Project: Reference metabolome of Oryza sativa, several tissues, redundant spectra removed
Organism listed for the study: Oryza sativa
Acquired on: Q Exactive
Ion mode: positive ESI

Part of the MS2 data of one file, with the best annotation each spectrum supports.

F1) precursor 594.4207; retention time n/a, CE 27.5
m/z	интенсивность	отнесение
415.3407	28	C24H47O5+ loss of C6H13NO5
227.2001	56	C14H27O2+
209.1898	30	C14H25O+
191.1792	40	C14H23+
171.1374	52	C10H19O2+
153.1272	87	C10H17O+
135.1168	100	C10H15+
109.1015	24	C8H13+
107.0859	22	C8H11+
97.0653	35	C6H9O+
95.0859	36	C7H11+
83.0861	30	C6H11+
81.0705	25	C6H9+
69.0707	60	C5H9+
Annotation?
Likely formula C30H56O10 ([M+NH4]+, ion C30H60NO10+). Class: Fatty Acyls. Confidence 0.97.
Structure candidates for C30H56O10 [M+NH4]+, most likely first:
- CCCCCCCCCCCC(CC(=O)OC(CCCCCCC)CC(=O)O)OC1OC(CO)C(O)C(O)C1O: 0.14
- CCCCCCCCCCCC(CC(=O)O)OC(=O)CC(CCCCCCC)OC1OC(CO)C(O)C(O)C1O (in silico): 0.06
- CCCCCCCCCCCC(O)CC(=O)OC(CCCCCCC)CC(=O)OC1OC(CO)C(O)C(O)C1O: 0.04
- something else: 0.76

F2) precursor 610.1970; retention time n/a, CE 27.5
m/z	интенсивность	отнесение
448.1442	35	C18H26NO12+ loss of C6H10O5
430.1339	9	C18H24NO11+ loss of C6H12O6
286.0915	83	C12H16NO7+
268.0811	48	C12H14NO6+
250.0705	15	C12H12NO5+
127.0389	16	C6H7O3+
124.0393	100	C6H6NO2+
109.0286	12	C6H5O2+
106.0290	41	C6H4NO+
99.0443	4	C5H7O2+
97.0287	10	C5H5O2+
85.0289	27	C4H5O2+
81.0341	8	C5H5O+
69.0342	12	C4H5O+
Best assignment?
Likely formula C24H35NO17 ([M+H]+, ion C24H36NO17+). Confidence 0.98.

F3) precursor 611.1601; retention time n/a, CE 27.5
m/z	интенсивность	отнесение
611.1600	12	C27H31O16+ precursor
449.1073	61	C21H21O11+ loss of C6H10O5
431.0962	18	C21H19O10+ loss of C6H12O6
395.0756	11
377.0651	13
365.0648	12
353.0649	35	C19H13O7+
339.0855	19	C19H15O6+
329.0649	100	C17H13O7+
325.0698	20	C18H13O6+
311.0549	9	C17H11O6+
299.0545	85	C16H11O6+
287.0544	9	C15H11O6+
85.0290	10	C4H5O2+
What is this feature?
Composition C27H31O16+; not identified further. Class: Flavonoids. Confidence 1.00.

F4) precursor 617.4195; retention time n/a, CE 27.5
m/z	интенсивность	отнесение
617.4181	26	C40H57O5+ precursor
599.4088	100	C40H55O4+ loss of H2O
325.2157	17	C22H29O2+
307.2048	15	C22H27O+
175.1106	8
173.1323	12	C13H17+
173.0958	7	C12H13O+
163.1114	9	C11H15O+
161.0959	8	C11H13O+
159.1165	9	C12H15+
149.0961	7	C10H13O+
147.1167	9	C11H15+
133.1011	13	C10H13+
121.1014	9	C9H13+
Which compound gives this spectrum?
Ion formula probably C40H57O5+. Confidence 0.81.

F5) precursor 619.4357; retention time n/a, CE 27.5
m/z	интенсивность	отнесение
619.4413	36	C40H59O5+ precursor
601.4240	51	C40H57O4+ loss of H2O
583.4135	100	C40H55O3+ loss of 2 H2O
447.2861	31
309.2210	24	C22H29O+
175.1478	23	C13H19+
161.0958	14	C11H13O+
159.1168	8	C12H15+
147.1169	16	C11H15+
135.1165	9	C10H15+
133.1013	38	C10H13+
123.1168	15	C9H15+
95.0862	7	C7H11+
81.0706	14	C6H9+
Identity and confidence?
Ion formula probably C40H59O5+. Confidence 0.80.

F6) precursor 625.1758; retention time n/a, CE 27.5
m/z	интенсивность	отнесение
479.1176	2	C22H23O12+ loss of C6H10O4
317.0650	100	C16H13O7+
302.0411	4
85.0289	13	C4H5O2+
71.0498	9	C4H7O+
Which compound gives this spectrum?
[M+H]+, C28H32O16, COc1cc(-c2oc3cc(O)cc(O)c3c(=O)c2OC2OC(COC3OC(C)C(O)C(O)C3O)C(O)C(O)C2O)ccc1O, isorhamnetin-3-O-rutinoside [level 2] The spectrum does not separate it from COc1cc(-c2oc3cc(O)cc(O)c3c(=O)c2OCC2OC(OC3OC(C)C(O)C(O)C3O)C(O)C(O)C2O)ccc1O.

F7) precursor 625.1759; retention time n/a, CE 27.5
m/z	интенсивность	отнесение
625.1749	14	C28H33O16+ precursor
463.1230	59	C22H23O11+ loss of C6H10O5
445.1124	19	C22H21O10+ loss of C6H12O6
427.1026	8	C22H19O9+ loss of C6H14O7
409.0905	11
397.0909	9	C21H17O8+
391.0805	10
379.0802	12
367.0811	40	C20H15O7+
353.1015	16	C20H17O6+
343.0808	100	C18H15O7+
339.0863	19	C19H15O6+
313.0701	82	C17H13O6+
85.0290	10	C4H5O2+
Identity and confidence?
Composition C28H33O16+; not identified further. Confidence 1.00.

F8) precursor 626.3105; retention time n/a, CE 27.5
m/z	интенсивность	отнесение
626.3105	100	C30H48N3O9S+ precursor
608.3001	22	C30H46N3O8S+ loss of H2O
308.0911	25
301.2155	21	C20H29O2+
283.2056	38	C20H27O+
233.0584	19
179.0484	36
175.1480	17	C13H19+
162.0219	40	C5H8NO3S+
147.0803	23	C10H11O+
133.1013	16	C10H13+
123.1170	23	C9H15+
121.1014	18	C9H13+
76.0222	40	C2H6NS+
What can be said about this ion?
Likely formula C30H47N3O9S ([M+H]+, ion C30H48N3O9S+). Confidence 0.85.
Structure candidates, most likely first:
- LTC4, CCCCCC=CCC=CC=CC=CC(SCC(NC(=O)CCC(N)C(=O)O)C(=O)NCC(=O)O)C(O)CCCC(=O)O as [M+H]+: 0.20
- CCCCCC=CCC=CC=CC=CC(NC(CCC(=O)NC(CS)C(=O)NCC(=O)O)C(=O)O)C(O)CCCC(=O)O as [M+H]+: 0.04
- 11,12-dihydro-(12R)-hydroxyleukotriene C4, CCCCCC=CCC(O)CC=CC=CC(SCC(NC(=O)CCC(N)C(=O)O)C(=O)NCC(=O)O)C(O)CCCC(=O)O as [M+H-H2O]+: 0.04
- something else: 0.72

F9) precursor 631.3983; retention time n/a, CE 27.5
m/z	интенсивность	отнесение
631.3969	100	C40H55O6+ precursor
613.3870	38	C40H53O5+ loss of H2O
595.3746	14
323.1997	21	C22H27O2+
305.1900	13	C22H25O+
239.1424	11	C17H19O+
187.1107	9
173.1325	6	C13H17+
173.0959	21	C12H13O+
163.1116	12	C11H15O+
159.0802	6	C11H11O+
149.0962	14	C10H13O+
133.1012	6	C10H13+
107.0857	11	C8H11+
What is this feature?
Ion formula probably C40H55O6+. Confidence 0.53.

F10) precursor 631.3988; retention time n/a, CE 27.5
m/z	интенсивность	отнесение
631.4017	47	C40H55O6+ precursor
613.3882	100	C40H53O5+ loss of H2O
595.3773	54	C40H51O4+ loss of 2 H2O
325.2156	17	C22H29O2+
323.2005	9	C22H27O2+
307.2054	15	C22H27O+
175.1116	16	C12H15O+
173.0954	9	C12H13O+
171.1171	9	C13H15+
163.1118	8	C11H15O+
149.0958	15	C10H13O+
135.1168	19	C10H15+
133.1012	8	C10H13+
121.1018	13	C9H13+
What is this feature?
Ion formula probably C40H55O6+. Confidence 0.57.

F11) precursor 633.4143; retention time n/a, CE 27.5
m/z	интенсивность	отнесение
633.4097	44	C40H57O6+ precursor
615.4051	51	C40H55O5+ loss of H2O
597.3935	100	C40H53O4+ loss of 2 H2O
299.2001	14	C20H27O2+
173.1322	19	C13H17+
171.1164	7	C13H15+
163.1109	8	C11H15O+
159.1165	16	C12H15+
147.1167	22	C11H15+
135.1167	16	C10H15+
133.1010	16	C10H13+
107.0858	15	C8H11+
105.0700	8	C8H9+
93.0703	13	C7H9+
Which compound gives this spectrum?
Composition C40H57O6+; not identified further. Confidence 0.99.

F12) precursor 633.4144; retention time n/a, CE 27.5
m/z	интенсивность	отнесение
633.4146	100	C40H57O6+ precursor
615.4030	27	C40H55O5+ loss of H2O
597.3942	8	C40H53O4+ loss of 2 H2O
325.2155	12	C22H29O2+
307.2047	9	C22H27O+
189.1271	17	C13H17O+
175.1114	12	C12H15O+
173.1323	10	C13H17+
163.1115	21	C11H15O+
149.0960	16	C10H13O+
147.1166	8	C11H15+
135.0803	18	C9H11O+
133.1012	8	C10H13+
121.1011	8	C9H13+
What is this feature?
Composition C40H57O6+; not identified further. Confidence 0.97.

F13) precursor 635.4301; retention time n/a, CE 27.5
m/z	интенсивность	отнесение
635.4301	80	C40H59O6+ precursor
617.4202	60	C40H57O5+ loss of H2O
599.4089	100	C40H55O4+ loss of 2 H2O
581.3981	81	C40H53O3+ loss of 3 H2O
325.2159	28	C22H29O2+
309.2209	26	C22H29O+
307.2044	25
175.1477	29	C13H19+
173.1324	32	C13H17+
163.1117	20	C11H15O+
147.1167	25	C11H15+
135.1168	20	C10H15+
133.1011	41	C10H13+
121.1013	21	C9H13+
Which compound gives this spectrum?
Composition C40H59O6+; not identified further. Confidence 0.98.

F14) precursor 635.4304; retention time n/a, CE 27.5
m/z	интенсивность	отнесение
635.4315	100	C40H59O6+ precursor
617.4197	68	C40H57O5+ loss of H2O
599.4081	64	C40H55O4+ loss of 2 H2O
581.3987	41	C40H53O3+ loss of 3 H2O
309.2211	27	C22H29O+
175.1474	22	C13H19+
173.1324	31	C13H17+
159.1168	18	C12H15+
147.1168	18	C11H15+
133.1010	34	C10H13+
121.1014	18	C9H13+
119.0858	17	C9H11+
107.0858	21	C8H11+
81.0705	16	C6H9+
Identity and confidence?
Composition C40H59O6+; not identified further. Confidence 0.98.

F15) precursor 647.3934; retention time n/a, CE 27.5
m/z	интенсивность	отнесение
647.3942	100	C40H55O7+ precursor
629.3835	77	C40H53O6+ loss of H2O
611.3712	73	C40H51O5+ loss of 2 H2O
238.1714	12	C18H22+•
175.1116	11	C12H15O+
161.0959	7	C11H13O+
159.0806	13	C11H11O+
149.0957	21	C10H13O+
147.1169	15	C11H15+
135.1168	7	C10H15+
133.1012	30	C10H13+
123.1169	12	C9H15+
121.1012	15	C9H13+
107.0858	13	C8H11+
Annotation?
Ion C40H55O7+; neutral C40H54O7, RDBE 14; structure open.

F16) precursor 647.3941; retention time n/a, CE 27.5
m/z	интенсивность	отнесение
647.3953	38	C40H55O7+ precursor
629.3840	100	C40H53O6+ loss of H2O
611.3744	23	C40H51O5+ loss of 2 H2O
254.1667	11	C18H22O+•
239.1436	6	C17H19O+
173.1322	6	C13H17+
163.1118	5	C11H15O+
161.0959	5	C11H13O+
149.0965	11	C10H13O+
147.1167	5	C11H15+
133.1012	12	C10H13+
121.1016	5	C9H13+
95.0859	5	C7H11+
83.0497	4	C5H7O+
Which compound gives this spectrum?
Formula only (level 4): C40H54O7, [M+H]+.

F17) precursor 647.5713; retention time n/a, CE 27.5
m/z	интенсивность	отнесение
629.3827	7
487.2389	5
331.7314	5
324.2896	68	C20H38NO2+
175.1467	5
149.0956	5	C10H13O+
121.1011	5	C9H13+
109.1013	6	C8H13+
95.0859	23	C7H11+
93.0702	7	C7H9+
81.0706	22	C6H9+
69.0703	5	C5H9+
67.0549	9	C5H7+
62.0609	100	C2H8NO+
Which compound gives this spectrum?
Composition C40H75N2O4+; not identified further. Confidence 0.94.

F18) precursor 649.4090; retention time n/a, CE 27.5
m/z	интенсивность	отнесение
649.4092	100	C40H57O7+ precursor
631.4009	56	C40H55O6+ loss of H2O
613.3871	95	C40H53O5+ loss of 2 H2O
173.1323	15	C13H17+
161.1322	13	C12H17+
149.0957	15	C10H13O+
147.1165	20	C11H15+
147.0801	17	C10H11O+
135.0804	16	C9H11O+
133.1008	23	C10H13+
121.1011	23	C9H13+
119.0855	13	C9H11+
107.0857	16	C8H11+
105.0701	23	C8H9+
What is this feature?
Ion formula probably C40H57O7+. Confidence 0.70.

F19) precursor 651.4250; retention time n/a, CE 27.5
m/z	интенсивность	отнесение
651.4243	100	C40H59O7+ precursor
633.4155	93	C40H57O6+ loss of H2O
615.4042	51	C40H55O5+ loss of 2 H2O
597.3929	42	C40H53O4+ loss of 3 H2O
579.3814	18	C40H51O3+ loss of H8O4
325.2148	32
307.2052	33	C22H27O+
297.2209	16	C21H29O+
175.1122	13	C12H15O+
173.1329	21	C13H17+
163.1117	25	C11H15O+
147.1172	9	C11H15+
135.1168	23	C10H15+
133.1007	10	C10H13+
Which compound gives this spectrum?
Composition C40H59O7+; not identified further. Confidence 0.93.

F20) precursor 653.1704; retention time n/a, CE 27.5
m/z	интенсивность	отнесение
653.1711	13	C29H33O17+ precursor
331.0807	100	C17H15O7+
316.0568	5
315.0491	8	C16H11O7+
87.0922	2
What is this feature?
Composition C29H33O17+; not identified further. Class: Flavonoids. Confidence 0.98.

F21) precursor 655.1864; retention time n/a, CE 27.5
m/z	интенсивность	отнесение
347.0757	100	C17H15O8+
332.0524	4
315.0494	3
291.0859	3
287.0548	7	C15H11O6+
286.0473	2
153.0543	4
153.0180	2
85.0289	12	C4H5O2+
71.0498	9	C4H7O+
What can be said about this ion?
Composition C29H35O17+; not identified further. Confidence 1.00.

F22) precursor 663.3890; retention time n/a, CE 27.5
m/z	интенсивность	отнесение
663.3881	100	C40H55O8+ precursor
645.3767	13	C40H53O7+ loss of H2O
627.3661	6	C40H51O6+ loss of 2 H2O
241.1582	3	C17H21O+
189.0915	3	C12H13O2+
175.1120	3	C12H15O+
161.1325	10	C12H17+
161.0961	3	C11H13O+
149.0966	6	C10H13O+
147.0809	3	C10H11O+
121.1016	3	C9H13+
121.0650	4	C8H9O+
119.0853	3	C9H11+
109.1013	3	C8H13+
Identity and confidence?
Ion formula probably C40H55O8+. Confidence 0.67.

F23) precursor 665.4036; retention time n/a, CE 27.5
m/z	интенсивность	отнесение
665.4036	100	C40H57O8+ precursor
647.3951	7	C40H55O7+ loss of H2O
629.3831	7	C40H53O6+ loss of 2 H2O
583.3776	6	C39H51O4+ loss of CH6O4
341.2108	11	C22H29O3+
323.2000	7	C22H27O2+
313.2157	18	C21H29O2+
295.2051	18	C21H27O+
189.1270	18	C13H17O+
173.0958	7	C12H13O+
163.1115	11	C11H15O+
161.1324	9	C12H17+
121.1009	5	C9H13+
109.1016	5	C8H13+
Which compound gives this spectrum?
Ion formula probably C40H57O8+. Confidence 0.86.
Structure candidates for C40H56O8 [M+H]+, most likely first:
- Bisandrographolide A, C=C1CCC2C(C)(CO)C(O)CCC2(C)C1C=CC1=CC(C(CC2C(=C)CCC3C(C)(CO)C(O)CCC23C)C2=CCOC2=O)OC1=O: 0.14
- something else: 0.86

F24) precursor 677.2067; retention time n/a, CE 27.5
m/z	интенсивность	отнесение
677.2093	3	C32H37O16+ precursor
339.1066	5	C16H19O8+
311.0906	5	C18H15O5+
177.0544	100	C10H9O3+
149.0595	4	C9H9O2+
145.0284	45	C9H5O2+
117.0335	5	C8H5O+
109.0290	2
81.0340	4
Best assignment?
Ion C32H37O16+; neutral C32H36O16, RDBE 15; structure open.

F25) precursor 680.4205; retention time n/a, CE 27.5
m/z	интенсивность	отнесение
541.3344	12
536.9573	3
169.0492	17	C8H9O4+
155.1429	4	C10H19O+
139.0388	4
127.0389	39	C6H7O3+
109.0287	100	C6H5O2+
97.0285	10	C5H5O2+
95.0859	14	C7H11+
85.1014	5	C6H13+
81.0703	5	C6H9+
81.0341	16	C5H5O+
71.0862	15	C5H11+
57.0706	16	C4H9+
Best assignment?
Likely formula C33H58O13 ([M+NH4]+, ion C33H62NO13+). Class: Saccharolipids. Confidence 0.95.
Structure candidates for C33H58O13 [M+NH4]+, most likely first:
- CCCCCCCCCCCC(=O)OC1C(OCC(O)C(O)CO)OC(COC(C)=O)C(OC(C)=O)C1OC(=O)CCCCCC (in silico): 0.13
- Ustilipid E1, CCCCCCCCCCCCCCCC(=O)OC1C(OC(C)=O)C(COC(C)=O)OC(OCC(O)C(O)CO)C1OC(=O)CC: 0.03
- something else: 0.84

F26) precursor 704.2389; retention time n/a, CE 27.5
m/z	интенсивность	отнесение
579.7883	2
381.1172	55	C18H21O9+
321.0948	2
177.0543	100	C10H9O3+
175.0389	2
145.0283	32	C9H5O2+
127.0389	25	C6H7O3+
117.0331	2
109.0287	39	C6H5O2+
99.0444	15	C5H7O2+
97.0288	8	C5H5O2+
81.0341	10	C5H5O+
69.0343	4
What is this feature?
Likely formula C30H38O18 ([M+NH4]+, ion C30H42NO18+). Confidence 0.97.
Structure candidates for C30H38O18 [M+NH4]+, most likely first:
- COc1cc(C=CC(=O)OCC2OC(COC(C)=O)(OC3OC(COC(C)=O)C(OC(C)=O)C(O)C3OC(C)=O)C(O)C2O)ccc1O: 0.08
- COc1cc(C=CC(=O)OC2C(O)C(CO)OC2(COC(C)=O)OC2OC(COC(C)=O)C(O)C(OC(C)=O)C2OC(C)=O)ccc1O: 0.06
- COc1cc(C=CC(=O)OC2C(O)C(CO)OC2(COC(C)=O)OC2OC(COC(C)=O)C(OC(C)=O)C(OC(C)=O)C2O)ccc1O (in silico): 0.04
- something else: 0.82

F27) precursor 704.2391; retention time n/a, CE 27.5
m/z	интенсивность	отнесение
381.1173	16	C18H21O9+
177.0543	100	C10H9O3+
145.0283	17	C9H5O2+
127.0389	8	C6H7O3+
109.0286	15	C6H5O2+
81.0340	2
Best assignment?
Likely formula C30H38O18 ([M+NH4]+, ion C30H42NO18+). Confidence 0.99.
Structure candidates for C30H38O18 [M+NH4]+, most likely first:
- COc1cc(C=CC(=O)OCC2OC(COC(C)=O)(OC3OC(COC(C)=O)C(OC(C)=O)C(O)C3OC(C)=O)C(O)C2O)ccc1O: 0.08
- COc1cc(C=CC(=O)OC2C(O)C(CO)OC2(COC(C)=O)OC2OC(COC(C)=O)C(O)C(OC(C)=O)C2OC(C)=O)ccc1O: 0.06
- COc1cc(C=CC(=O)OC2C(O)C(CO)OC2(COC(C)=O)OC2OC(COC(C)=O)C(OC(C)=O)C(OC(C)=O)C2O)ccc1O (in silico): 0.04
- something else: 0.82

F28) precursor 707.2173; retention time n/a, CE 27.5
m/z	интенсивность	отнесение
707.2164	3	C33H39O17+ precursor
369.1172	5	C17H21O9+
339.1074	6	C16H19O8+
207.0650	67	C11H11O4+
177.0544	100	C10H9O3+
175.0388	50	C10H7O3+
147.0440	17	C9H7O2+
145.0283	53	C9H5O2+
119.0490	12	C8H7O+
117.0336	7	C8H5O+
109.0286	2
91.0551	4
81.0341	4	C5H5O+
What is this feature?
Composition C33H39O17+; not identified further. Confidence 0.98.
Structure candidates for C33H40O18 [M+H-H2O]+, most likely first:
- 2-Feruloyl-1-sinapoylgentiobiose, COc1cc(C=CC(=O)OC2C(OC(=O)C=Cc3cc(OC)c(O)c(OC)c3)OC(COC3OC(CO)C(O)C(O)C3O)C(O)C2O)ccc1O: 0.08
- COc1cc(C=CC(=O)OC2C(O)C(CO)OC(OC3(CO)OC(COC(=O)C=Cc4cc(OC)c(O)c(OC)c4)C(O)C3O)C2O)ccc1O: 0.06
- COc1cc(C=CC(=O)OCC2OC(CO)(OC3OC(CO)C(O)C(OC(=O)C=Cc4cc(OC)c(O)c(OC)c4)C3O)C(O)C2O)ccc1O: 0.05
- Arillanin A, COc1cc(C=CC(=O)OC2C(O)C(CO)OC2(CO)OC2OC(COC(=O)C=Cc3cc(OC)c(O)c(OC)c3)C(O)C(O)C2O)ccc1O: 0.03
- something else: 0.78

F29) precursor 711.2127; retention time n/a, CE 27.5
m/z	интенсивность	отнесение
549.1609	61	C26H29O13+ loss of C6H10O5
405.1168	6	C20H21O9+
331.1197	5
331.0809	100	C17H15O7+
329.0667	3
316.0570	5
315.0500	3
153.0184	5	C7H5O4+
127.0390	5	C6H7O3+
117.0551	17	C5H9O3+
103.0396	5	C4H7O3+
99.0443	3
85.0291	3
57.0344	5	C3H5O+
Best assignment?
Likely formula C32H38O18 ([M+H]+, ion C32H39O18+). Confidence 0.95.

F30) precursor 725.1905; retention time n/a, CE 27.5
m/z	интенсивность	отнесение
725.1887	17	C32H37O19+ precursor
331.0806	100	C17H15O7+
316.0573	4
315.0483	10
What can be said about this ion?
Composition C32H37O19+; not identified further. Confidence 0.95.
Structure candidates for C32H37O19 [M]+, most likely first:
- COc1cc(-c2[o+]c3cc(O)cc(O)c3cc2OC2OC(COC(=O)CC(=O)O)C(O)C(O)C2OC2OC(C)C(O)C(O)C2O)cc(OC)c1O (in silico): 0.11
- COc1cc(-c2[o+]c3cc(O)cc(O)c3cc2OC2OC(COC3OC(C)C(OC(=O)CC(=O)O)C(O)C3O)C(O)C(O)C2O)cc(OC)c1O: 0.04
- something else: 0.85

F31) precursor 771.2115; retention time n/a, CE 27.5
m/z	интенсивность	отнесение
433.1119	4	C21H21O10+
321.0960	3
271.0595	100	C15H11O5+
207.0649	11	C11H11O4+
175.0387	6	C10H7O3+
167.0334	3
97.0286	4	C5H5O2+
What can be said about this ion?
Composition C37H39O18+; not identified further. Confidence 0.99.

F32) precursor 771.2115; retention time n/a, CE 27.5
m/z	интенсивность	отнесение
463.1208	6
301.0699	100	C16H13O6+
286.0475	10
271.0601	7	C15H11O5+
177.0547	15	C10H9O3+
145.0281	6	C9H5O2+
97.0286	5	C5H5O2+
Annotation?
Composition C37H39O18+; not identified further. Confidence 0.99.

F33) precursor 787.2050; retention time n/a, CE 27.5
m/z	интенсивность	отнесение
787.2054	9	C37H39O19+ precursor
449.1065	22	C21H21O11+
431.0970	8	C21H19O10+
377.0661	5	C21H13O7+
353.0651	15	C19H13O7+
329.0648	47	C17H13O7+
325.0685	8
299.0545	34	C16H11O6+
177.0542	100	C10H9O3+
145.0282	59	C9H5O2+
124.0389	8
117.0338	9	C8H5O+
109.0288	5	C6H5O2+
81.0339	7	C5H5O+
What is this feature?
COc1cc(C=CC(=O)OCC2OC(OC3C(c4c(O)cc5oc(-c6ccc(O)c(O)c6)cc(=O)c5c4O)OC(CO)C(O)C3O)C(O)C(O)C2O)ccc1O or a close isomer (C37H38O19, [M+H]+). Confidence 0.98.
Structure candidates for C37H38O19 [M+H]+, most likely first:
- COc1cc(C=CC(=O)OCC2OC(OC3C(c4c(O)cc5oc(-c6ccc(O)c(O)c6)cc(=O)c5c4O)OC(CO)C(O)C3O)C(O)C(O)C2O)ccc1O: 0.19
- 7-O-(6-feruoylglucosyl)isoorientin, COc1cc(C=CC(=O)OCC2OC(Oc3cc4oc(-c5ccc(O)c(O)c5)cc(=O)c4c(O)c3C3OC(CO)C(O)C(O)C3O)C(O)C(O)C2O)ccc1O: 0.08
- something else: 0.73

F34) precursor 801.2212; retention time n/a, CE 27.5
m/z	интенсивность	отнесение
801.2249	18	C38H41O19+ precursor
463.1224	23	C22H23O11+
445.1113	9	C22H21O10+
391.0810	3
379.0807	7	C21H15O7+
367.0790	17
343.0801	55	C18H15O7+
339.1071	3
313.0698	34	C17H13O6+
177.0542	100	C10H9O3+
145.0280	53	C9H5O2+
117.0333	10	C8H5O+
106.0286	2
81.0340	3
Best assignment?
Likely formula C38H40O19 ([M+H]+, ion C38H41O19+). Class: Flavonoids. Confidence 0.96.

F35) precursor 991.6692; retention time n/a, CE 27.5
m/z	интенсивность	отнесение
991.6696	84	C48H101N2O14P2+ precursor
599.4390	4
496.3385	36
478.3279	4
313.2733	2
184.0729	100	C5H15NO4P+
124.9997	10	C2H6O4P+
104.1072	75	C5H14NO+
86.0969	25	C5H12N+
Which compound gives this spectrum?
Composition C48H101N2O14P2+; not identified further. Confidence 0.98.
